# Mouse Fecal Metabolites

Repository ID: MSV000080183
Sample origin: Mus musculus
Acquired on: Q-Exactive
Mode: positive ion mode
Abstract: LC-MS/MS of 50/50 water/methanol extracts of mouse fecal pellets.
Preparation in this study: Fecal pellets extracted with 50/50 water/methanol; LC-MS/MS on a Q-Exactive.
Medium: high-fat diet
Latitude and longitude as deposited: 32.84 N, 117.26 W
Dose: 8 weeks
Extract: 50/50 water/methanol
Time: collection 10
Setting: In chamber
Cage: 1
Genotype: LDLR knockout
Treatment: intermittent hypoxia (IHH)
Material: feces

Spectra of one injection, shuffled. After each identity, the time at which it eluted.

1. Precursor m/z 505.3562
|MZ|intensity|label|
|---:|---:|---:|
|355.2631|999|C24H35O2+|
|373.2739|512|C24H37O3+|
|356.2664|227||
|159.1167|95|C12H15+|
|374.2774|89||
|95.0856|75|C7H11+|
|145.1012|74|C11H13+|
|107.0856|73|C8H11+|
|213.1639|72|C16H21+|
|133.1014|65|C10H13+|
|121.1013|64|C9H13+|
|119.0856|63|C9H11+|
|81.0700|62|C6H9+|
|147.1171|61|C11H15+|
2. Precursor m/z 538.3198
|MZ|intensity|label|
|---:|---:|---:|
|267.2101|999|C20H27+|
|132.1021|978|C6H14NO2+|
|502.2985|816|C29H44NO4S+ (2 H2O lost)|
|86.0965|725|C5H12N+|
|377.2844|629|C27H37O+|
|159.1168|618|C12H15+|
|126.0221|578|C2H8NO3S+|
|145.1014|574|C11H13+|
|95.0855|451|C7H11+|
|109.1013|410|C8H13+|
|107.0856|397|C8H11+|
|157.1013|341|C12H13+|
|173.1327|341|C13H17+|
|349.2887|326|C26H37+|
3. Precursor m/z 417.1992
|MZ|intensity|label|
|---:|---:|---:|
|86.0965|999|C5H12N+|
|72.0810|944|C4H10N+|
|236.1279|916|C13H18NO3+|
|253.1543|672|C13H21N2O3+|
|70.0654|446|C4H8N+|
|417.2028|272|C22H29N2O6+ (precursor)|
|120.0808|245|C8H10N+|
|165.0546|210|C9H9O3+|
|116.0707|199|C5H10NO2+|
|123.0456|196||
|237.1318|165||
|84.0807|159|C5H10N+|
|159.0939|142||
|110.0713|131||
4. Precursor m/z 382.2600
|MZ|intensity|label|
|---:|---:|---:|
|382.2590|999|C21H36NO5+ (precursor)|
|364.2483|135|C21H34NO4+ (H2O lost)|
|70.0654|76|C4H8N+|
|244.1904|75|C13H26NO3+|
|91.0542|70|C7H7+|
|230.1750|70|C12H24NO3+|
|346.2381|69|C21H32NO3+ (2 H2O lost)|
|72.0810|67|C4H10N+|
|136.0759|65|C8H10NO+|
|94.0651|58|C6H8N+|
|86.0965|56|C5H12N+|
|328.2268|47|C21H30NO2+ (3 H2O lost)|
|121.0650|43|C8H9O+|
|105.0699|41|C8H9+|
5. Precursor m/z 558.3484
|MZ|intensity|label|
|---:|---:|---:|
|126.0221|999|C2H8NO3S+|
|504.3146|626|C29H46NO4S+ (3 H2O lost)|
|379.3000|334|C27H39O+|
|159.1167|320|C12H15+|
|505.3187|288||
|161.1347|237||
|81.0700|212|C6H9+|
|95.0855|201|C7H11+|
|109.1013|200|C8H13+|
|213.1641|184|C16H21+|
|522.3243|183|C29H48NO5S+ (2 H2O lost)|
|145.1016|181|C11H13+|
|107.0856|180|C8H11+|
|185.1326|172|C14H17+|
6. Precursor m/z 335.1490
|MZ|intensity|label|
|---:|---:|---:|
|299.1269|999|C18H19O4+ (2 H2O lost)|
|261.1481|950|C16H21O3+ (C2H2O3 lost)|
|289.1428|880|C17H21O4+ (CH2O2 lost)|
|317.1379|385|C18H21O5+ (H2O lost)|
|335.1485|319|C18H23O6+ (precursor)|
|300.1303|242||
|290.1462|215||
|262.1514|193||
|135.1170|117|C10H15+|
|318.1415|96||
|271.2046|80||
|147.1171|74|C11H15+|
|107.0858|66|C8H11+|
|95.0854|66|C7H11+|

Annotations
1 (505.3562): Ion formula C30H49O6+; adduct and structure open. tR 3.8 min.
2 (538.3198): Tentative composition C29H48NO6S+. Class: Steroids and steroid derivatives. tR 4.1 min.
3 (417.1992): Likely formula C22H28N2O6 ([M+H]+, ion C22H29N2O6+). Class: Phenols. tR 2.4 min.
Candidates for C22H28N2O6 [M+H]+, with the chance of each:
O=C(CCc1ccc(O)c(O)c1)NCCCCNC(=O)CCc1ccc(O)c(O)c1 (in silico) 0.21
O=C(CCc1ccc(O)cc1O)NCCCCNC(=O)CCc1ccc(O)cc1O 0.04
something else 0.75
4 (382.2600): Ion formula C21H36NO5+; adduct and structure open. tR 2.3 min.
5 (558.3484): Likely formula C29H51NO7S ([M+H]+, ion C29H52NO7S+). Class: Steroids and steroid derivatives. tR 3.9 min.
6 (335.1490): Likely formula C18H22O6 ([M+H]+, ion C18H23O6+). tR 3.7 min.
